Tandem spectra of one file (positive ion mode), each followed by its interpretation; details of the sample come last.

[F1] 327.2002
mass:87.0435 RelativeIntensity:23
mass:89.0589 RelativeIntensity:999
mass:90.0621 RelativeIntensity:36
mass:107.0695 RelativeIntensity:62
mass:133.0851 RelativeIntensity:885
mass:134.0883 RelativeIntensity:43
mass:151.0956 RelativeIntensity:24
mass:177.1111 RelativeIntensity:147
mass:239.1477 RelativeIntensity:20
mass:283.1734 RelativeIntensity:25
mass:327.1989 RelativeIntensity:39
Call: Main product ions: 177.1111 C8H17O4+, 133.0851 C6H13O3+, 107.0695 C4H11O3+, 89.0589 C4H9O2+. The ion is C14H31O8+. RT 3.0 min.

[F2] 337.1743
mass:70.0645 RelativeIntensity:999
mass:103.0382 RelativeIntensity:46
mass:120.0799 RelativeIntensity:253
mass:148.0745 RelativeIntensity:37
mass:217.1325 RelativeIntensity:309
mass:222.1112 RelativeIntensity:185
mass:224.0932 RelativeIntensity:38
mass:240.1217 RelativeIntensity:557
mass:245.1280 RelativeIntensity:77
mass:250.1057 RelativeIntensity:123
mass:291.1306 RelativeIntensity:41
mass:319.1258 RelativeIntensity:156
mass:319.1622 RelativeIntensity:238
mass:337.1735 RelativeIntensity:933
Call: Ion C17H25N2O5+, likely [M+H]+ of C17H24N2O5; structure open. RT 2.5 min.
Possible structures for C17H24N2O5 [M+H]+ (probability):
O=C(NC(Cc1ccccc1)C(=O)OCC(O)CO)C1CCCN1 (in silico), p=0.20
other, p=0.80

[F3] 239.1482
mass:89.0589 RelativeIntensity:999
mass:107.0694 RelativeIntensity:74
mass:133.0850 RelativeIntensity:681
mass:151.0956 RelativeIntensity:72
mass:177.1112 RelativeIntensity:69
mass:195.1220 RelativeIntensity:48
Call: The ion is C10H23O6+. Class: Organooxygen compounds. May be an in-source fragment. RT 2.1 min.

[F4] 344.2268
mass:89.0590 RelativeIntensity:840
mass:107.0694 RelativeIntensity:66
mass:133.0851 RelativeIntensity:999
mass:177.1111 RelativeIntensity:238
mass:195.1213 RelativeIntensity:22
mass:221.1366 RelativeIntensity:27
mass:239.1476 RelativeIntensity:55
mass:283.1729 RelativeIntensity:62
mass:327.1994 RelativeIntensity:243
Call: heptaethylene glycol, OCCOCCOCCOCCOCCOCCOCCO; C14H30O8, [M+NH4]+. No standard was run. Class: Organooxygen compounds. RT 3.0 min.
Possible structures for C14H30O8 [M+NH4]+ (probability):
heptaethylene glycol, OCCOCCOCCOCCOCCOCCOCCO, p=0.96
other, p=0.04

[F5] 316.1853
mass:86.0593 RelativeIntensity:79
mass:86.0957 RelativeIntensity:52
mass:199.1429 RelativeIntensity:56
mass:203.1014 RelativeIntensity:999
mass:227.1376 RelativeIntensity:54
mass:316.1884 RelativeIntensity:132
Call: Fragment formulas: 227.1376 C11H19N2O3+, 203.1014 C8H15N2O4+, 199.1429 C10H19N2O2+, 86.0957 C5H12N+, 86.0593 C4H8NO+. Ion C14H26N3O5+, likely [M+H]+ of C14H25N3O5; structure open. Class: Carboxylic acids and derivatives. RT 2.1 min.

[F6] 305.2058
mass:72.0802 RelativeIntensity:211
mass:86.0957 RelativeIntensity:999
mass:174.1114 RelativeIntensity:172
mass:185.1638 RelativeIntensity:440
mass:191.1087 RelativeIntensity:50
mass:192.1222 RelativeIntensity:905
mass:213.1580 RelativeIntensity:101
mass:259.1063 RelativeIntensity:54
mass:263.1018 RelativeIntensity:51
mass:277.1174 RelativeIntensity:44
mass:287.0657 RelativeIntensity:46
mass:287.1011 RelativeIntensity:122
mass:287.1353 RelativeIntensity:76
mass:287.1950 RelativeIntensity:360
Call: Ion C14H29N2O5+, likely [M+H]+ of C14H28N2O5; structure open. RT 2.2 min.
Possible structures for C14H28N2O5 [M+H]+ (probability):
CCC(C)C(N)C(=O)NC(C(=O)OCC(O)CO)C(C)C (in silico), p=0.11
other, p=0.89

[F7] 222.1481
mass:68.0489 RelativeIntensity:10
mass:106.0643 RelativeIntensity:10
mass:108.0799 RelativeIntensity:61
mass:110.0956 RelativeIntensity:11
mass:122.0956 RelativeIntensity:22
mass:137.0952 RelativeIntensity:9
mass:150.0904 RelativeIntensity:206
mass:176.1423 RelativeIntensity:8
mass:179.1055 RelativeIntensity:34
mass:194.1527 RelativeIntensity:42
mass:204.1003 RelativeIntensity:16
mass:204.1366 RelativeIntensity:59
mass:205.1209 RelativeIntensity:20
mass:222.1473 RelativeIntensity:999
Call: The ion is C13H20NO2+. RT 3.0 min.

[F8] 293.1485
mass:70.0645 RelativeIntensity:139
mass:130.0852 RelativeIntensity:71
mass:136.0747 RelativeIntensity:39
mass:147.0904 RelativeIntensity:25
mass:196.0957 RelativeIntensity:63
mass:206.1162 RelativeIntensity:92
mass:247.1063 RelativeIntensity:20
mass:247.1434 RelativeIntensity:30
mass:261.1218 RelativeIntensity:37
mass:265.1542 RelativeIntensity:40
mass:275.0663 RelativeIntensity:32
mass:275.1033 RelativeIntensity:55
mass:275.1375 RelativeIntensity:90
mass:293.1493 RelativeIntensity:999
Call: Fragment formulas: 206.1162 C12H16NO2+, 70.0645 C4H8N+. Ion C15H21N2O4+, likely [M+H]+ of C15H20N2O4; structure open. RT 2.7 min.

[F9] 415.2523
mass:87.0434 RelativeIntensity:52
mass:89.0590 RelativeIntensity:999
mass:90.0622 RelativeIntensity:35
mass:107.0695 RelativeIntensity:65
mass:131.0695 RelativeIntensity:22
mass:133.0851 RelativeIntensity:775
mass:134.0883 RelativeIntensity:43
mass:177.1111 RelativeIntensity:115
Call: Tentative: Nonaethylene glycol (C18H38O10, [M+H]+), OCCOCCOCCOCCOCCOCCOCCOCCOCCO, or a close isomer. Belongs to Organic oxygen compounds > Organooxygen compounds. RT 3.5 min.

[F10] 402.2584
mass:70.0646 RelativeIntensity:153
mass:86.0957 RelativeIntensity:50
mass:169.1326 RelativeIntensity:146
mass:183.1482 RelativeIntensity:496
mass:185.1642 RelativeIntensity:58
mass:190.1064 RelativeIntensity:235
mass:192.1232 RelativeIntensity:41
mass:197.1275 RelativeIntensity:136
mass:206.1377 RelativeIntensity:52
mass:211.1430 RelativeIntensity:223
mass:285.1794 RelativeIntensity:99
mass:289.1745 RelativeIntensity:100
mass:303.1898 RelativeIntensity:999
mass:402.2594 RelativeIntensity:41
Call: Fragments: 303.1898 C14H27N2O5+, 183.1482 C10H19N2O+. Ion C19H36N3O6+, likely [M+H]+ of C19H35N3O6; structure open. Class: Polypeptides. RT 2.9 min.

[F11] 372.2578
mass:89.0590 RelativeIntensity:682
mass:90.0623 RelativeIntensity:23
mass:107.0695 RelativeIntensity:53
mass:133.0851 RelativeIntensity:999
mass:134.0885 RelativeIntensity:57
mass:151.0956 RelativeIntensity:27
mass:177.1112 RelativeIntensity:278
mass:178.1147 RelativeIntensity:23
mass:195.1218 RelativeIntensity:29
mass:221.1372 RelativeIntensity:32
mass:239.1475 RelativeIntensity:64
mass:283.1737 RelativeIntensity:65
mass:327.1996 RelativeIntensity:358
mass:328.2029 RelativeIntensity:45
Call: Peaks explained: 133.0851 C6H13O3+, 89.0590 C4H9O2+. Ion C16H38NO8+, likely [M+NH4]+ of C16H34O8; structure open. Class: Organooxygen compounds. RT 3.0 min.
Possible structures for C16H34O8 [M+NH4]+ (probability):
CCOCCOCCOCCOCCOCCOCCOCCO, p=0.30
other, p=0.70

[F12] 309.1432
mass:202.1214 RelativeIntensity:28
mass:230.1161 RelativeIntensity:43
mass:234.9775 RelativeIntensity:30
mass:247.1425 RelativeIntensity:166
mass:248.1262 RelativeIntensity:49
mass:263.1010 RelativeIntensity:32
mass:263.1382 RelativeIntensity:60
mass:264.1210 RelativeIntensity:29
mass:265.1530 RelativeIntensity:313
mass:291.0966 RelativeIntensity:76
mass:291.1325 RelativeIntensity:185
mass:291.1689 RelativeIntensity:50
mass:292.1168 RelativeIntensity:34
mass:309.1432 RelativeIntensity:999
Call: Assigned ions: 291.1325 C15H19N2O4+, 265.1530 C14H21N2O3+, 263.1382 C14H19N2O3+, 248.1262 C14H18NO3+, 247.1425 C14H19N2O2+, 230.1161 C14H16NO2+. The ion is C15H21N2O5+. RT 2.7 min.

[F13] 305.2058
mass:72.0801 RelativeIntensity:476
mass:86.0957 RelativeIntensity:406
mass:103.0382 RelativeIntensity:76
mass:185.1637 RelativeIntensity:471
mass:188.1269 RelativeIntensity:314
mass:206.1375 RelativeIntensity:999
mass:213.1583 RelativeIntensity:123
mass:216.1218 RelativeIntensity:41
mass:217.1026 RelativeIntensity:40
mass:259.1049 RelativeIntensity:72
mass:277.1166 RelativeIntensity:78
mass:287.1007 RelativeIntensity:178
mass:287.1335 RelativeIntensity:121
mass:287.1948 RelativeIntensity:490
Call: Ion C14H29N2O5+, likely [M+H]+ of C14H28N2O5; structure open. Class: Carboxylic acids and derivatives. RT 2.5 min.

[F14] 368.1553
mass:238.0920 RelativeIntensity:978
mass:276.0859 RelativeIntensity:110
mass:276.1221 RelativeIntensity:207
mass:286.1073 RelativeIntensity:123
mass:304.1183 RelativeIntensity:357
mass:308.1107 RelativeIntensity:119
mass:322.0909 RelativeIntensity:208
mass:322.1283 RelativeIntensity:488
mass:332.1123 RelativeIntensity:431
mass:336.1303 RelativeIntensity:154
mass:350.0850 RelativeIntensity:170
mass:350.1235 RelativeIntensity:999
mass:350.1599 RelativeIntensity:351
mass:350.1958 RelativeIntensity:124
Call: No annotation. RT 2.6 min.

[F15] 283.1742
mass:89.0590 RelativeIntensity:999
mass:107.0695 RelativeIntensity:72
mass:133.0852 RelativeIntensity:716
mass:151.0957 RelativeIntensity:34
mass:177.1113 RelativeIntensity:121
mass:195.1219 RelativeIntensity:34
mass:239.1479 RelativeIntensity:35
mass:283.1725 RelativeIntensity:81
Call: Hexaethylene glycol, C12H26O7, [M+H]+, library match (level 2). SMILES OCCOCCOCCOCCOCCOCCO. Belongs to Organic oxygen compounds > Organooxygen compounds. RT 2.6 min.

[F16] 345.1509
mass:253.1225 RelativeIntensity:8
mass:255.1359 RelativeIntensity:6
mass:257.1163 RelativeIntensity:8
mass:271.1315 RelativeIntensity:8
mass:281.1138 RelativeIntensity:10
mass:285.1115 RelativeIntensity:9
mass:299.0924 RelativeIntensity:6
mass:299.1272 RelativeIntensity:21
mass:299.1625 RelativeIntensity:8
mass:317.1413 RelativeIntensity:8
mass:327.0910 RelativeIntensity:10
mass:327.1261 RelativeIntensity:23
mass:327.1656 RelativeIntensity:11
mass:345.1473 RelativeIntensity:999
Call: No annotation. RT 3.5 min.

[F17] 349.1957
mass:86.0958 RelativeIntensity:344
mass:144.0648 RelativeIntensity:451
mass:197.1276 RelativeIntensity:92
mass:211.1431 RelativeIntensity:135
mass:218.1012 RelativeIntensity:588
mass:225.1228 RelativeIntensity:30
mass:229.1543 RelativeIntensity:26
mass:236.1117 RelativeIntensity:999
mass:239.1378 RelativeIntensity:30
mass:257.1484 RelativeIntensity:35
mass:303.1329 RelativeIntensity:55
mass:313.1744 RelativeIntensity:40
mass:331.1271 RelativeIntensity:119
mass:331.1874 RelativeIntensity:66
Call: Fragments: 236.1117 C9H18NO6+, 218.1012 C9H16NO5+. Ion formula probably C15H29N2O7+. RT 2.5 min.

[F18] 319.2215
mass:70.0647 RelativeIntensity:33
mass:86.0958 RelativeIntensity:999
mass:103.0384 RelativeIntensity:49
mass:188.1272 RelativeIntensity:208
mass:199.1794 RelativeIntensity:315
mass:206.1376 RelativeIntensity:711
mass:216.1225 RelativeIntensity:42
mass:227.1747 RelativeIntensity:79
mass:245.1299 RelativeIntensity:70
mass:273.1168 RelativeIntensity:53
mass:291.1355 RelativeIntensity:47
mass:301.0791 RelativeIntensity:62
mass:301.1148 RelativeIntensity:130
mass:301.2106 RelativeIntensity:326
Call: Assigned ions: 206.1376 C9H20NO4+, 86.0958 C5H12N+. Ion C15H31N2O5+, likely [M+H]+ of C15H30N2O5; structure open. Class: Carboxylic acids and derivatives. RT 3.0 min.

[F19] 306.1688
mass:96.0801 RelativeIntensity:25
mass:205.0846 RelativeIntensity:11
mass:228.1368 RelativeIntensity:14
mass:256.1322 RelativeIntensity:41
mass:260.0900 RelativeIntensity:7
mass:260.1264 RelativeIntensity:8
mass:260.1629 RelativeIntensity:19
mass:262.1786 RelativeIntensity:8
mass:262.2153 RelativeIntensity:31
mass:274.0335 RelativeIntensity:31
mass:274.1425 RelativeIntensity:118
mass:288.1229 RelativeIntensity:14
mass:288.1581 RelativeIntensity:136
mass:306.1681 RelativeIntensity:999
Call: Peaks explained: 288.1581 C17H22NO3+, 274.1425 C16H20NO3+, 256.1322 C16H18NO2+, 96.0801 C6H10N+. Ion C17H24NO4+, likely [M+H]+ of C17H23NO4; structure open. RT 3.2 min.
Possible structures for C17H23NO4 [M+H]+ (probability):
COC1CC=C2CCN3CCCC4(O)COC(=O)C=C4C23C1, p=0.21
COC1CC=C2CCN3CCCC4(CO)OC(=O)C=C4C23C1, p=0.06
CCC1=CC2CC3(OC(=O)C=C13)C1CCC(C(OC)OC)N21, p=0.04
COC(=O)CCC1CC2=CC(=O)OC23CC1N1CCCCC13 (in silico), p=0.03
other, p=0.66

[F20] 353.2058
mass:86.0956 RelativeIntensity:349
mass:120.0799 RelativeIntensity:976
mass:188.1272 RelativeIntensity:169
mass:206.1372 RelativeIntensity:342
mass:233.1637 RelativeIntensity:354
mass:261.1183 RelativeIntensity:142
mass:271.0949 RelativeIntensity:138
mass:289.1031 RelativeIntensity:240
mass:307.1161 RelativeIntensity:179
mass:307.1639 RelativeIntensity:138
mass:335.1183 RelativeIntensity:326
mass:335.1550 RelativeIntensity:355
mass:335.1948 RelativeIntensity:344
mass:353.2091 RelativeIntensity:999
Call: Fragments: 335.1948 C18H27N2O4+, 233.1637 C14H21N2O+, 120.0799 C8H10N+, 86.0956 C5H12N+. Ion C18H29N2O5+, likely [M+H]+ of C18H28N2O5; structure open. Class: Carboxylic acids and derivatives. RT 3.6 min.

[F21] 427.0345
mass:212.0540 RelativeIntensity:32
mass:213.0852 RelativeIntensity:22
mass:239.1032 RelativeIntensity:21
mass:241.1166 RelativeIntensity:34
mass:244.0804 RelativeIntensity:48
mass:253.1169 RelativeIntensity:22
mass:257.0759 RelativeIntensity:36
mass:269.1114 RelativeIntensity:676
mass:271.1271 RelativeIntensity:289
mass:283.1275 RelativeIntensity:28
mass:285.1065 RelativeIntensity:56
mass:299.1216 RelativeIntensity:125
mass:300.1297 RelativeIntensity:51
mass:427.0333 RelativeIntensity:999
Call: Unknown. RT 2.3 min.

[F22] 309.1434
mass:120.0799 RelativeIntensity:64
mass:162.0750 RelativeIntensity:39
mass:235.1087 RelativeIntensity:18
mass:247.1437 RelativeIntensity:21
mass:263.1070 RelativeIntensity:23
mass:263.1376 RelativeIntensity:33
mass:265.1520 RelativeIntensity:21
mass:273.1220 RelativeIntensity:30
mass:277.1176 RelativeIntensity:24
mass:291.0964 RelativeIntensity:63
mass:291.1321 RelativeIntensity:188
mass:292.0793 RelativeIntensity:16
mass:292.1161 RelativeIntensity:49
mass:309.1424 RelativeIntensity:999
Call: Fragments: 292.1161 C15H18NO5+, 291.1321 C15H19N2O4+, 162.0750 C6H12NO4+, 120.0799 C8H10N+. The ion is C15H21N2O5+. RT 2.5 min.

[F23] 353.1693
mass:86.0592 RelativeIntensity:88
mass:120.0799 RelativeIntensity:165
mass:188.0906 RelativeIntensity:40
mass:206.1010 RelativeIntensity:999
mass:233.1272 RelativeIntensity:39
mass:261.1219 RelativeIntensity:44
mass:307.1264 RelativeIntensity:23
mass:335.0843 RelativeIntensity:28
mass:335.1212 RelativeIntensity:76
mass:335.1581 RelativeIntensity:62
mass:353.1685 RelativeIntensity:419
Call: Ion C17H25N2O6+, likely [M+H]+ of C17H24N2O6; structure open. RT 2.3 min.
Possible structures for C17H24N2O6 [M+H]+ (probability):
NC(Cc1ccccc1)C(=O)N1CC(O)CC1C(=O)OCC(O)CO (in silico), p=0.17
other, p=0.83

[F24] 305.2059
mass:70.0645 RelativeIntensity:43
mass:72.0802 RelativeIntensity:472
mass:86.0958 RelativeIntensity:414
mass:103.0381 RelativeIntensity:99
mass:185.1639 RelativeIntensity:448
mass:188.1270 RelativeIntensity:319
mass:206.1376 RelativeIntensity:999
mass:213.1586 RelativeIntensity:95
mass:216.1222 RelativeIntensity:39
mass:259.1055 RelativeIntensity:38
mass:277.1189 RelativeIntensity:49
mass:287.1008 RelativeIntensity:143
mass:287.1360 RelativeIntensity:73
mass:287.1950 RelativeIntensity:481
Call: Ion C14H29N2O5+, likely [M+H]+ of C14H28N2O5; structure open. Class: Carboxylic acids and derivatives. RT 2.4 min.

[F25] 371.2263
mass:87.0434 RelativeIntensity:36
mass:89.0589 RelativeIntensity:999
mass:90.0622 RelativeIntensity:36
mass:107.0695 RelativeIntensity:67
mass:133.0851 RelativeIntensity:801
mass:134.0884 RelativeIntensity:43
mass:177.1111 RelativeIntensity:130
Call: The ion is C16H35O9+. Class: Organooxygen compounds. RT 3.2 min.

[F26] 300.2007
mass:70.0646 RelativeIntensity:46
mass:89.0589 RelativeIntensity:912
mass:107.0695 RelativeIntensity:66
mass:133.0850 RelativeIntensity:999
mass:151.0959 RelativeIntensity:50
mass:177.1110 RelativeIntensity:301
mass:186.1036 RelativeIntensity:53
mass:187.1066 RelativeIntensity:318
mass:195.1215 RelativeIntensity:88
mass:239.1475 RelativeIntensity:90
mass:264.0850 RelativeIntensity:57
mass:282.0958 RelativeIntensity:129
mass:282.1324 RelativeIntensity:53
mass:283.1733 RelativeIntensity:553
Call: Main product ions: 283.1733 C12H27O7+, 133.0850 C6H13O3+, 89.0589 C4H9O2+. Hexaethylene glycol, OCCOCCOCCOCCOCCOCCO; C12H26O7, [M+NH4]+. No standard was run. Class: Organooxygen compounds. RT 2.6 min.
Possible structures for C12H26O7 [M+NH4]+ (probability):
Hexaethylene glycol, OCCOCCOCCOCCOCCOCCO, p=0.92
other, p=0.08

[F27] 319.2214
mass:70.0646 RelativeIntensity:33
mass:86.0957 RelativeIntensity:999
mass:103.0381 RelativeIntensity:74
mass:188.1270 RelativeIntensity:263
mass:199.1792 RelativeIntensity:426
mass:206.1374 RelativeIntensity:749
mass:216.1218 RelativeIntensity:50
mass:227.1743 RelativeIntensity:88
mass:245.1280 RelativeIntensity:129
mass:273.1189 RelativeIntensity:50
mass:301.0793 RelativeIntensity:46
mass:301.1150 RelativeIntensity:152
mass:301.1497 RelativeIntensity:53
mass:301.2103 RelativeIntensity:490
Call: Peaks explained: 301.2103 C15H29N2O4+, 206.1374 C9H20NO4+, 86.0957 C5H12N+. Ion C15H31N2O5+, likely [M+H]+ of C15H30N2O5; structure open. Class: Carboxylic acids and derivatives. RT 3.1 min.

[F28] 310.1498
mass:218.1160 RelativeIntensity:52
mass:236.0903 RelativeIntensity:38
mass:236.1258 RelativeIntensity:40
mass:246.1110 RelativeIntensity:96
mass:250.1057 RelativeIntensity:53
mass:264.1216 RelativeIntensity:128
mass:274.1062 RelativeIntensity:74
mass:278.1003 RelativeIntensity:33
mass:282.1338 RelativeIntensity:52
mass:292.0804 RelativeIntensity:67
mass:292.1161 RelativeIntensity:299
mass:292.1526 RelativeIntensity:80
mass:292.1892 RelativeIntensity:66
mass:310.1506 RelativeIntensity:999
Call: Unassigned. RT 3.4 min.

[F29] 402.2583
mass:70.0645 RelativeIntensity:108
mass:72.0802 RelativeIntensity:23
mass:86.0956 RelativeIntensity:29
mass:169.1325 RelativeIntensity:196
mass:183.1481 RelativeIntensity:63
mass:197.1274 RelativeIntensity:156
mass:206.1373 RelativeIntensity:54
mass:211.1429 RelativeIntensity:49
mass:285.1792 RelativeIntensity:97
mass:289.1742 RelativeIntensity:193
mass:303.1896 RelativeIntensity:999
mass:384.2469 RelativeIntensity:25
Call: Fragment formulas: 303.1896 C14H27N2O5+, 289.1742 C13H25N2O5+, 197.1274 C10H17N2O2+, 169.1325 C9H17N2O+. Ion C19H36N3O6+, likely [M+H]+ of C19H35N3O6; structure open. Class: Polypeptides. RT 3.0 min.

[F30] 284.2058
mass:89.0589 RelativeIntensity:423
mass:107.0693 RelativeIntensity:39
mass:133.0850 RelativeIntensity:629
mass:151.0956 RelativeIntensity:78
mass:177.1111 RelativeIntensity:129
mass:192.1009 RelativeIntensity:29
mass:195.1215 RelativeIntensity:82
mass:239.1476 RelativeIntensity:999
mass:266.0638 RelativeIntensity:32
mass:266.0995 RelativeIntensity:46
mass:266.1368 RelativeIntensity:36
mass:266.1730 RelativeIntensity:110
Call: Fragment formulas: 239.1476 C10H23O6+, 195.1215 C8H19O5+, 151.0956 C6H15O4+, 133.0850 C6H13O3+, 89.0589 C4H9O2+. Ion C12H30NO6+, likely [M+NH4]+ of C12H26O6; structure open. Class: Organooxygen compounds. RT 2.1 min.
Possible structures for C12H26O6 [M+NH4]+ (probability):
3,6,9,12,15-Pentaoxaheptadecan-1-ol, CCOCCOCCOCCOCCOCCO, p=0.51
other, p=0.49

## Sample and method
Source given for the study: environmental samples
Mass spectrometer: LTQ Orbitrap Elite
Sample: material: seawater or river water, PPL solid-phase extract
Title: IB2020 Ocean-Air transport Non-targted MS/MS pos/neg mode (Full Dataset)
